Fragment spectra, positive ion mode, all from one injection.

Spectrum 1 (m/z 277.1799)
277.180 100 C17H25O3+ (precursor)
95.086 79 C7H11+ (C10H14O3 lost)
245.154 56 C16H21O2+ (CH4O lost)
123.081 56 C8H11O+ (C9H14O2 lost)
217.159 24 C15H21O+ (C2H4O2 lost)
143.086 18 C11H11+ (C6H14O3 lost)
199.149 18 C15H19+ (C2H6O3 lost)
157.101 18 C12H13+ (C5H12O3 lost)
227.143 16 C16H19O+ (CH6O2 lost)
115.075 15 C6H11O2+ (C11H14O lost)
185.133 14 C14H17+ (C3H8O3 lost)
93.070 13 C7H9+ (C10H16O3 lost)
175.112 13 C12H15O+ (C5H10O2 lost)
259.169 12 C17H23O2+ (H2O lost)
Call: Ion formula C17H25O3+; adduct and structure open. It comes off at 378 s.

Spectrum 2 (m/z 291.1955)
145.101 100
199.148 83 C15H19+ (C3H8O3 lost)
273.185 82 C18H25O2+ (H2O lost)
291.195 80 C18H27O3+ (precursor)
241.159 75 C17H21O+ (CH6O2 lost)
157.101 55 C12H13+ (C6H14O3 lost)
81.070 55 C6H9+
213.164 55 C16H21+ (C2H6O3 lost)
149.096 49 C10H13O+ (C8H14O2 lost)
259.169 48 C17H23O2+ (CH4O lost)
107.086 47 C8H11+ (C10H16O3 lost)
131.086 44
223.149 40 C17H19+ (CH8O3 lost)
133.101 40 C10H13+ (C8H14O3 lost)
Call: Ion formula C18H27O3+; adduct and structure open. It comes off at 378 s.

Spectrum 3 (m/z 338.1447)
129.018 100 C5H5O4+
185.081 50 C9H13O4+ (C4H11NO5 lost)
157.013 49 C6H5O5+ (C7H19NO4 lost)
139.003 22
111.008 15 C5H3O3+
201.040 12
147.029 11 C5H7O5+ (C8H17NO4 lost)
231.087 9 C10H15O6+ (C3H9NO3 lost)
91.039 8 C3H7O3+
213.076 7 C10H13O5+ (C3H11NO4 lost)
303.144 6
151.076 5 C9H11O2+ (C4H13NO7 lost)
264.159 5
203.091 5 C9H15O5+ (C4H9NO4 lost)
Call: C13H24NO9+; most likely C13H20O9 as [M+NH4]+. No structure assigned. Likely class: Carboxylic acids and derivatives. It comes off at 378 s.

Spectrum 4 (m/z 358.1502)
149.024 100 C8H5O3+
117.055 56 C5H9O3+
207.065 33 C11H11O4+ (C5H13NO4 lost)
323.112 12 C16H19O7+ (H2O + NH3 lost)
323.149 8
291.122 7
263.128 6 C15H19O4+ (CH5NO4 lost)
309.133 6
245.118 6 C15H17O3+ (CH7NO5 lost)
305.174 5
323.185 5
273.112 4
231.102 4 C14H15O3+ (C2H9NO5 lost)
203.107 4 C13H15O2+ (C3H9NO6 lost)
Call: C16H24NO8+; most likely C16H20O8 as [M+NH4]+. No structure assigned. Likely class: Benzene and substituted derivatives. It comes off at 385 s.

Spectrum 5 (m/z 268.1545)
250.144 100 C14H20NO3+ (H2O lost)
268.155 30 C14H22NO4+ (precursor)
190.123 20 C12H16NO+ (C2H6O3 lost)
152.071 10 C8H10NO2+ (C6H12O2 lost)
218.118 7 C13H16NO2+ (CH6O2 lost)
176.107 6 C11H14NO+ (C3H8O3 lost)
200.107 5 C13H14NO+ (CH8O3 lost)
147.081 4 C10H11O+ (C4H11NO3 lost)
236.102 3
236.130 3
141.091 2
162.126 2
162.091 2
163.099 2
Call: Ion formula C14H22NO4+; adduct and structure open. It comes off at 381 s.

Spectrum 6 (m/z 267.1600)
267.160 100 C15H23O4+ (precursor)
165.091 35 C10H13O2+ (C5H10O2 lost)
235.133 27 C14H19O3+ (CH4O lost)
189.128 26 C13H17O+ (C2H6O3 lost)
137.096 25 C9H13O+ (C6H10O3 lost)
207.139 24 C13H19O2+ (C2H4O2 lost)
147.117 23 C11H15+ (C4H8O4 lost)
207.102 21 C12H15O3+ (C3H8O lost)
175.076 19
179.071 18 C10H11O3+ (C5H12O lost)
217.123 18 C14H17O2+ (CH6O2 lost)
249.149 17 C15H21O3+ (H2O lost)
147.081 15 C10H11O+ (C5H12O3 lost)
119.086 15 C9H11+ (C6H12O4 lost)
Call: Ion formula C15H23O4+; adduct and structure open. It comes off at 382 s.

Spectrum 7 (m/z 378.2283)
215.107 100 C14H15O2+ (C7H17NO3 lost)
275.128 84 C16H19O4+ (C5H13NO lost)
247.133 69 C15H19O3+ (C6H13NO2 lost)
293.138 56 C16H21O5+ (C5H11N lost)
307.154 50 C17H23O5+ (C4H9N lost)
187.112 47 C13H15O+ (C8H17NO4 lost)
233.118 44 C14H17O3+ (C7H15NO2 lost)
261.112 42 C15H17O4+ (C6H15NO lost)
360.218 33 C21H30NO4+ (H2O lost)
109.101 27 C8H13+
219.102 26 C13H15O3+ (C8H17NO2 lost)
101.060 25 C5H9O2+
265.143 25 C15H21O4+ (C6H11NO lost)
193.123 24 C12H17O2+ (C9H15NO3 lost)
Call: Ion formula C21H32NO5+; adduct and structure open. It comes off at 384 s.

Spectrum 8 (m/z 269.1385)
237.112 100 C13H17O4+ (CH4O lost)
209.117 29 C12H17O3+ (C2H4O2 lost)
177.091 27 C11H13O2+ (C3H8O3 lost)
163.076 25 C10H11O2+ (C4H10O3 lost)
205.086 23 C12H13O3+ (C2H8O2 lost)
135.081 12 C9H11O+ (C5H10O4 lost)
149.096 9 C10H13O+ (C4H8O4 lost)
159.081 6 C11H11O+ (C3H10O4 lost)
131.086 6
191.107 5 C12H15O2+ (C2H6O3 lost)
107.086 5 C8H11+ (C6H10O5 lost)
187.076 4
195.102 3
219.102 2
Call: Ion formula C14H21O5+; adduct and structure open. It comes off at 388 s.

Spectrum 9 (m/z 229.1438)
137.096 100 C9H13O+ (C3H8O3 lost)
165.091 88 C10H13O2+ (C2H8O2 lost)
119.086 68 C9H11+ (C3H10O4 lost)
109.101 51 C8H13+ (C4H8O4 lost)
169.086 28 C9H13O3+ (C3H8O lost)
95.049 26 C6H7O+ (C6H14O3 lost)
165.055 21
147.081 19 C10H11O+ (C2H10O3 lost)
109.065 16 C7H9O+ (C5H12O3 lost)
95.086 16 C7H11+ (C5H10O4 lost)
137.060 16
165.128 15 C11H17O+ (CH2O2 + H2O lost)
153.055 14
197.081 14
Call: C12H21O4+; most likely C12H20O4 as [M+H]+. No structure assigned. It comes off at 384 s.

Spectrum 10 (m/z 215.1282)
129.091 100 C7H13O2+ (C4H6O2 lost)
155.107 61 C9H15O2+ (C2H4O2 lost)
97.065 36 C6H9O+ (C5H10O3 lost)
101.096 28 C6H13O+ (C5H6O3 lost)
111.044 24 C6H7O2+ (C5H12O2 lost)
113.096 17 C7H13O+ (C4H6O3 lost)
95.086 16 C7H11+ (C4H8O4 lost)
197.117 15 C11H17O3+ (H2O lost)
137.096 15 C9H13O+ (C2H6O3 lost)
141.091 8 C8H13O2+ (C3H6O2 lost)
109.065 7 C7H9O+ (C4H10O3 lost)
123.081 6 C8H11O+ (C3H8O3 lost)
115.075 6 C6H11O2+ (C5H8O2 lost)
157.086 6 C8H13O3+ (C3H6O lost)
Call: Ion formula C11H19O4+; adduct and structure open. It comes off at 368 s.

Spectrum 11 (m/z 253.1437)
253.144 100 C14H21O4+ (precursor)
189.128 51 C13H17O+ (CH2O2 + H2O lost)
175.112 11 C12H15O+ (C2H6O3 lost)
207.138 6 C13H19O2+ (CH2O2 lost)
165.128 5 C11H17O+ (C3H4O3 lost)
193.122 4 C12H17O2+ (C2H4O2 lost)
147.117 4 C11H15+ (C3H6O4 lost)
195.102 4 C11H15O3+ (C3H6O lost)
225.149 3 C13H21O3+ (CO lost)
181.013 3
133.101 3 C10H13+ (C4H8O4 lost)
235.133 2 C14H19O3+ (H2O lost)
161.096 2 C11H13O+ (C3H8O3 lost)
135.080 2
Call: C14H21O4+; most likely C14H20O4 as [M+H]+. No structure assigned. It comes off at 381 s.

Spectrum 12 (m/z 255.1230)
195.102 100 C11H15O3+ (C2H4O2 lost)
223.096 77 C12H15O4+ (CH4O lost)
177.091 66 C11H13O2+ (C2H6O3 lost)
163.076 55 C10H11O2+ (C3H8O3 lost)
205.086 36 C12H13O3+ (CH6O2 lost)
135.081 35 C9H11O+ (C4H8O4 lost)
211.112 34
149.096 28 C10H13O+ (C3H6O4 lost)
131.086 26
159.081 22 C11H11O+ (C2H8O4 lost)
107.086 20 C8H11+ (C5H8O5 lost)
133.101 18 C10H13+ (C3H6O5 lost)
181.086 17 C10H13O3+ (C3H6O2 lost)
149.060 17 C9H9O2+ (C4H10O3 lost)
Call: Ion formula C13H19O5+; adduct and structure open. It comes off at 381 s.

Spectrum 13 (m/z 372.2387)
245.154 100 C16H21O2+ (C3H13NO4 lost)
277.180 81 C17H25O3+ (C2H9NO3 lost)
305.174 60 C18H25O4+ (CH9NO2 lost)
163.076 38 C10H11O2+
95.086 35 C7H11+
255.139 34 C17H19O2+ (C2H15NO4 lost)
273.149 32 C17H21O3+ (C2H13NO3 lost)
227.143 27 C16H19O+ (C3H15NO5 lost)
287.164 27 C18H23O3+ (CH11NO3 lost)
123.080 21 C8H11O+
217.159 12
195.065 11 C10H11O4+ (C9H23NO2 lost)
199.148 11 C15H19+ (C4H15NO6 lost)
177.091 10 C11H13O2+ (C8H21NO4 lost)
Call: C19H34NO6+; most likely C19H30O6 as [M+NH4]+. No structure assigned. It comes off at 377 s.

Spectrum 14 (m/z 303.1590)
303.159 100 C18H23O4+ (precursor)
243.138 58 C16H19O2+ (C2H4O2 lost)
225.129 56 C16H17O+ (C2H6O3 lost)
229.123 54 C15H17O2+ (C3H6O2 lost)
183.117 52 C14H15+ (C4H8O4 lost)
211.113 50 C15H15O+ (C3H8O3 lost)
285.149 50 C18H21O3+ (H2O lost)
197.133 42 C15H17+ (C3H6O4 lost)
271.134 38 C17H19O3+ (CH4O lost)
175.112 36 C12H15O+ (C6H8O3 lost)
119.086 33 C9H11+ (C9H12O4 lost)
201.128 32 C14H17O+ (C4H6O3 lost)
147.081 32 C10H11O+ (C8H12O3 lost)
135.081 31 C9H11O+ (C9H12O3 lost)
Call: Ion formula C18H23O4+; adduct and structure open. It comes off at 387 s.

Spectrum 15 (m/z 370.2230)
225.128 100 C16H17O+ (C3H15NO5 lost)
197.133 91 C15H17+ (C4H15NO6 lost)
243.138 91 C16H19O2+ (C3H13NO4 lost)
271.133 89 C17H19O3+ (C2H13NO3 lost)
321.170 74 C18H25O5+ (CH7NO lost)
183.117 57 C14H15+ (C5H17NO6 lost)
253.123 53 C17H17O2+ (C2H15NO4 lost)
289.143 49 C17H21O4+ (C2H11NO2 lost)
157.101 49 C12H13+
257.154 49 C17H21O2+ (C2H11NO4 lost)
107.086 44 C8H11+
215.143 41
285.149 40 C18H21O3+ (CH11NO3 lost)
119.086 40 C9H11+
Call: C19H32NO6+; most likely C19H28O6 as [M+NH4]+. No structure assigned. It comes off at 391 s.

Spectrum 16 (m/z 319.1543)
241.123 100 C16H17O2+ (C2H6O3 lost)
195.117 62 C15H15+ (C3H8O5 lost)
287.128 51 C17H19O4+ (CH4O lost)
269.117 45 C17H17O3+ (CH6O2 lost)
197.133 45 C15H17+ (C3H6O5 lost)
223.112 33 C16H15O+ (C2H8O4 lost)
259.133 27 C16H19O3+ (C2H4O2 lost)
213.128 24 C15H17O+ (C3H6O4 lost)
319.154 20 C18H23O5+ (precursor)
243.138 17 C16H19O2+ (C2H4O3 lost)
157.101 15 C12H13+ (C6H10O5 lost)
227.107 11 C15H15O2+ (C3H8O3 lost)
182.109 11 C14H14+•
199.112 11 C14H15O+ (C4H8O4 lost)
Call: Ion formula C18H23O5+; adduct and structure open. It comes off at 379 s.

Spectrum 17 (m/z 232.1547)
111.044 100 C6H7O2+ (C5H15NO2 lost)
155.107 78 C9H15O2+ (C2H7NO2 lost)
129.091 73 C7H13O2+ (C4H9NO2 lost)
183.102 56 C10H15O3+ (CH7NO lost)
88.076 48
215.128 45 C11H19O4+ (NH3 lost)
197.117 40 C11H17O3+ (H2O + NH3 lost)
165.091 37 C10H13O2+ (CH9NO2 lost)
171.138 34 C10H19O2+ (CH3NO2 lost)
137.096 31 C9H13O+ (C2H9NO3 lost)
141.091 28 C8H13O2+ (C3H9NO2 lost)
115.075 26 C6H11O2+ (C5H11NO2 lost)
143.070 26 C7H11O3+ (C4H11NO lost)
97.065 24 C6H9O+ (C5H13NO3 lost)
Call: Ion formula C11H22NO4+; adduct and structure open. It comes off at 370 s.

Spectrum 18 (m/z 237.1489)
237.149 100 C14H21O3+ (precursor)
219.138 21 C14H19O2+ (H2O lost)
159.117 14 C12H15+ (C2H6O3 lost)
163.076 11 C10H11O2+ (C4H10O lost)
177.127 9 C12H17O+ (C2H4O2 lost)
161.096 7 C11H13O+ (C3H8O2 lost)
181.086 7 C10H13O3+ (C4H8 lost)
177.091 6 C11H13O2+ (C3H8O lost)
135.081 5 C9H11O+ (C5H10O2 lost)
201.127 5 C14H17O+ (2 H2O lost)
219.104 5
133.101 4 C10H13+ (C4H8O3 lost)
137.060 4 C8H9O2+ (C6H12O lost)
131.086 4
Call: Level 3: related to the [M+H]+ ion of Zerumbone epoxide, CC1=CCCC2(C)OC2CC(C)(C)C=CC1=O, with +O -CH2 (+1.9793 Da). So [M+H]+ of C14H20O3. The formula is firmer than the structure. It comes off at 374 s.

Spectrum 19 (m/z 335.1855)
271.133 100 C17H19O3+ (C2H8O2 lost)
225.128 87 C16H17O+ (C3H10O4 lost)
253.123 86 C17H17O2+ (C2H10O3 lost)
285.149 74 C18H21O3+ (CH6O2 lost)
243.138 69 C16H19O2+ (C3H8O3 lost)
119.086 56 C9H11+
303.159 47 C18H23O4+ (CH4O lost)
197.133 39 C15H17+ (C4H10O5 lost)
183.117 37 C14H15+ (C5H12O5 lost)
161.096 37 C11H13O+ (C8H14O4 lost)
133.101 34 C10H13+
257.154 33 C17H21O2+ (C2H6O3 lost)
335.184 30 C19H27O5+ (precursor)
211.112 28
Call: Ion formula C19H27O5+; adduct and structure open. It comes off at 382 s.

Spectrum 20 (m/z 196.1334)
178.123 100 C11H16NO+ (H2O lost)
196.133 79 C11H18NO2+ (precursor)
164.071 44
136.076 28 C8H10NO+ (C3H8O lost)
150.091 11 C9H12NO+ (C2H6O lost)
150.127 3
107.086 3
122.096 2
122.104 2
105.070 2
108.080 2
133.065 2
108.089 2
152.107 2
Call: Ion formula C11H18NO2+; adduct and structure open. It comes off at 371 s.

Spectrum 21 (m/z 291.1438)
101.060 100 C5H9O2+ (C8H14O5 lost)
87.044 82 C4H7O2+
119.071 66 C5H11O3+ (C8H12O4 lost)
273.149 35
157.102 33 C12H13+ (CH10O7 lost)
145.101 33
185.096 32
199.148 29
171.117 27
143.086 26 C11H11+ (C2H12O7 lost)
227.144 25
213.128 24
155.071 24 C8H11O3+ (C5H12O4 lost)
231.138 24
Call: C13H23O7+; most likely C13H22O7 as [M+H]+. No structure assigned. It comes off at 374 s.

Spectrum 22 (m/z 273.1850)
273.185 100 C18H25O2+ (precursor)
145.101 94
199.148 88 C15H19+ (C3H6O2 lost)
241.159 50 C17H21O+ (CH4O lost)
223.149 34 C17H19+ (CH6O2 lost)
157.101 33 C12H13+ (C6H12O2 lost)
163.076 28 C10H11O2+ (C8H14 lost)
209.097 27
81.070 25 C6H9+ (C12H16O2 lost)
213.164 25 C16H21+ (C2H4O2 lost)
131.086 24
119.086 22 C9H11+ (C9H14O2 lost)
115.075 21 C6H11O2+ (C12H14 lost)
159.117 21 C12H15+ (C6H10O2 lost)
Call: Ion formula C18H25O2+; adduct and structure open. It comes off at 378 s.

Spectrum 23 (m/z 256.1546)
239.128 100 C13H19O4+ (NH3 lost)
221.118 51 C13H17O3+ (H2O + NH3 lost)
125.096 41 C8H13O+ (C5H9NO3 lost)
196.134 41 C11H18NO2+ (C2H4O2 lost)
137.096 39 C9H13O+ (C4H9NO3 lost)
179.107 34 C11H15O2+ (C2H7NO2 lost)
196.096 29 C10H14NO3+ (C3H8O lost)
197.117 21 C11H17O3+ (C2H5NO lost)
85.029 21 C4H5O2+ (C9H17NO2 lost)
164.070 18
161.096 17 C11H13O+ (C2H9NO3 lost)
95.086 16 C7H11+ (C6H11NO4 lost)
107.086 14 C8H11+ (C5H11NO4 lost)
163.076 14 C10H11O2+ (C3H11NO2 lost)
Call: Ion formula C13H22NO4+; adduct and structure open. It comes off at 369 s.

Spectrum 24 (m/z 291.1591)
291.159 100 C17H23O4+ (precursor)
273.149 90 C17H21O3+ (H2O lost)
145.101 50
245.154 47 C16H21O2+ (CH2O2 lost)
227.143 44 C16H19O+ (CH2O2 + H2O lost)
185.133 41 C14H17+ (C3H6O4 lost)
255.138 39 C17H19O2+ (2 H2O lost)
157.101 35 C12H13+ (C5H10O4 lost)
231.102 34 C14H15O3+ (C3H8O lost)
217.086 33 C13H13O3+ (C4H10O lost)
159.117 33 C12H15+ (C5H8O4 lost)
199.148 31 C15H19+ (C2H4O4 lost)
173.096 24 C12H13O+ (C5H10O3 lost)
249.112 24 C14H17O4+ (C3H6 lost)
Call: Ion formula C17H23O4+; adduct and structure open. It comes off at 386 s.

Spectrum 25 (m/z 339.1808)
271.133 100 C17H19O3+ (CH8O3 lost)
129.018 65 C5H5O4+
186.084 44
243.138 40 C16H19O2+ (C2H8O4 lost)
130.022 39
253.122 39 C17H17O2+ (CH10O4 lost)
209.133 37 C16H17+ (C2H10O6 lost)
289.143 30 C17H21O4+ (CH6O2 lost)
225.128 30 C16H17O+ (C2H10O5 lost)
105.070 26 C8H9+
197.133 25 C15H17+ (C3H10O6 lost)
183.117 22 C14H15+ (C4H12O6 lost)
185.081 21 C9H13O4+ (C9H14O2 lost)
321.170 21 C18H25O5+ (H2O lost)
Call: C18H27O6+; most likely C18H26O6 as [M+H]+. No structure assigned. It comes off at 368 s.

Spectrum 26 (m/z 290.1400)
209.097 100 C15H13O+ (CH7NO3 lost)
273.112 84 C16H17O4+ (NH3 lost)
255.102 58 C16H15O3+ (H2O + NH3 lost)
227.107 36 C15H15O2+ (CH5NO2 lost)
211.112 31 C15H15O+ (CH5NO3 lost)
183.117 15 C14H15+ (C2H5NO4 lost)
223.097 15 C12H15O4+ (C4H5N lost)
241.107 13
290.140 11 C16H20NO4+ (precursor)
163.076 9 C10H11O2+ (C6H9NO2 lost)
135.044 8 C8H7O2+ (C8H13NO2 lost)
195.102 8 C11H15O3+ (C5H5NO lost)
191.070 8 C11H11O3+ (C5H9NO lost)
133.029 7 C8H5O2+ (C8H15NO2 lost)
Call: C16H20NO4+; most likely C16H16O4 as [M+NH4]+. No structure assigned. It comes off at 388 s.

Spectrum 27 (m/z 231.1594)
171.102 100 C9H15O3+ (C3H8O lost)
111.081 65 C7H11O+ (C5H12O3 lost)
139.075 56
121.101 43 C9H13+ (C3H10O4 lost)
83.086 24 C6H11+ (C6H12O4 lost)
143.107 23 C8H15O2+ (C4H8O2 lost)
135.117 21 C10H15+ (C2H8O4 lost)
93.070 21 C7H9+ (C5H14O4 lost)
139.112 12 C9H15O+ (C3H8O3 lost)
95.086 11 C7H11+ (C5H12O4 lost)
195.138 11 C12H19O2+ (2 H2O lost)
109.101 10 C8H13+ (C4H10O4 lost)
163.112 10 C11H15O+ (CH8O3 lost)
97.065 10 C6H9O+ (C6H14O3 lost)
Call: C12H23O4+; most likely C12H22O4 as [M+H]+. No structure assigned. It comes off at 391 s.

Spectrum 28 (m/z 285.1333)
207.102 100 C12H15O3+ (C2H6O3 lost)
235.097 73 C13H15O4+ (CH6O2 lost)
253.107 71 C13H17O5+ (CH4O lost)
189.091 52 C12H13O2+ (C2H8O4 lost)
129.091 46 C7H13O2+ (C7H8O4 lost)
285.130 38
239.128 33 C13H19O4+ (CH2O2 lost)
267.124 22 C14H19O5+ (H2O lost)
165.091 22 C10H13O2+ (C4H8O4 lost)
217.086 22 C13H13O3+ (CH8O3 lost)
193.086 22 C11H13O3+ (C3H8O3 lost)
97.065 21 C6H9O+ (C8H12O5 lost)
175.076 18 C11H11O2+ (C3H10O4 lost)
137.023 17 C7H5O3+ (C7H16O3 lost)
Call: C14H21O6+; most likely C14H20O6 as [M+H]+. No structure assigned. It comes off at 370 s.

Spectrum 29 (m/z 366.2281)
366.228 100 C20H32NO5+ (precursor)
348.218 44 C20H30NO4+ (H2O lost)
334.201 28 C19H28NO4+ (CH4O lost)
316.191 18 C19H26NO3+ (CH6O2 lost)
95.086 16 C7H11+
220.133 8 C13H18NO2+ (C7H14O3 lost)
330.207 8 C20H28NO3+ (2 H2O lost)
298.180 6 C19H24NO2+ (CH8O3 lost)
254.139 5 C13H20NO4+ (C7H12O lost)
288.196 5 C18H26NO2+ (C2H6O3 lost)
145.101 5
274.144 5
227.143 5
133.101 5 C10H13+
Call: Ion formula C20H32NO5+; adduct and structure open. It comes off at 386 s.

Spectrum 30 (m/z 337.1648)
241.123 100 C16H17O2+ (C2H8O4 lost)
261.149 99 C16H21O3+ (C2H4O3 lost)
259.133 74 C16H19O3+ (C2H6O3 lost)
287.128 67 C17H19O4+ (CH6O2 lost)
197.133 50 C15H17+ (C3H8O6 lost)
195.117 49 C15H15+ (C3H10O6 lost)
243.138 46 C16H19O2+ (C2H6O4 lost)
269.117 44 C17H17O3+ (CH8O3 lost)
161.096 42 C11H13O+ (C7H12O5 lost)
215.143 39 C15H19O+ (C3H6O5 lost)
95.049 36 C6H7O+
223.112 31 C16H15O+ (C2H10O5 lost)
159.081 30 C11H11O+ (C7H14O5 lost)
213.128 26 C15H17O+ (C3H8O5 lost)
Call: C18H25O6+; most likely C18H24O6 as [M+H]+. No structure assigned. It comes off at 379 s.

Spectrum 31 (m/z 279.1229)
261.112 100 C15H17O4+ (H2O lost)
279.122 77 C15H19O5+ (precursor)
215.107 73 C14H15O2+ (CH2O2 + H2O lost)
187.112 52 C13H15O+ (C2H4O4 lost)
243.102 39 C15H15O3+ (2 H2O lost)
191.070 36 C11H11O3+ (C4H8O2 lost)
173.096 36 C12H13O+ (C3H6O4 lost)
233.117 35 C14H17O3+ (CH2O2 lost)
159.081 29 C11H11O+ (C4H8O4 lost)
145.101 29
131.086 27
205.086 26 C12H13O3+ (C3H6O2 lost)
201.091 26 C13H13O2+ (C2H6O3 lost)
219.138 24
Call: Level 3: related to the [M+H-H2O]+ ion of artemisinin, CC1CCC2C(C)C(=O)OC3OC4(C)CCC1C32OO4, with +O -H2 (+13.9793 Da). That gives C15H19O5+. Treat the relationship as a lead only. It comes off at 374 s.

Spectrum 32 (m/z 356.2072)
271.133 100 C17H19O3+ (CH11NO3 lost)
253.122 65 C17H17O2+ (CH13NO4 lost)
289.143 48 C17H21O4+ (CH9NO2 lost)
243.138 46 C16H19O2+ (C2H11NO4 lost)
307.153 44 C17H23O5+ (CH7NO lost)
321.169 39 C18H25O5+ (H2O + NH3 lost)
303.159 34 C18H23O4+ (2 H2O + NH3 lost)
225.128 29 C16H17O+ (C2H13NO5 lost)
285.149 22 C18H21O3+ (H9NO3 lost)
165.091 18 C10H13O2+ (C8H17NO4 lost)
147.081 17 C10H11O+
229.123 15 C15H17O2+ (C3H13NO4 lost)
197.133 15 C15H17+ (C3H13NO6 lost)
211.112 14 C15H15O+ (C3H15NO5 lost)
Call: Ion formula C18H30NO6+; adduct and structure open. It comes off at 391 s.

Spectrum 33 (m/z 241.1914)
116.107 100 C6H14NO+ (C7H11NO lost)
98.097 40 C6H12N+ (C7H13NO2 lost)
163.076 25
241.191 21 C13H25N2O2+ (precursor)
135.081 14
167.071 10
107.086 8 C8H11+ (C5H14N2O2 lost)
81.070 6 C6H9+ (C7H16N2O2 lost)
181.086 6
191.071 5
209.081 4
223.097 4
139.075 4
149.060 3
Call: C13H25N2O2+; most likely C13H24N2O2 as [M+H]+. No structure assigned. It comes off at 373 s.

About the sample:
Source given for the study: environmental samples
MS platform: Q Exactive
Study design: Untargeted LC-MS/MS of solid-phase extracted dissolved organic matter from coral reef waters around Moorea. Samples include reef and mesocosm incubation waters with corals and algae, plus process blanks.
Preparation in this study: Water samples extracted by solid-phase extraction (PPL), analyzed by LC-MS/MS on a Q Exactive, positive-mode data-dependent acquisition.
Setting: coral reef, Moorea
Material: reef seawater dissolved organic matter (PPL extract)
Extract: solid-phase extraction (PPL)
Project: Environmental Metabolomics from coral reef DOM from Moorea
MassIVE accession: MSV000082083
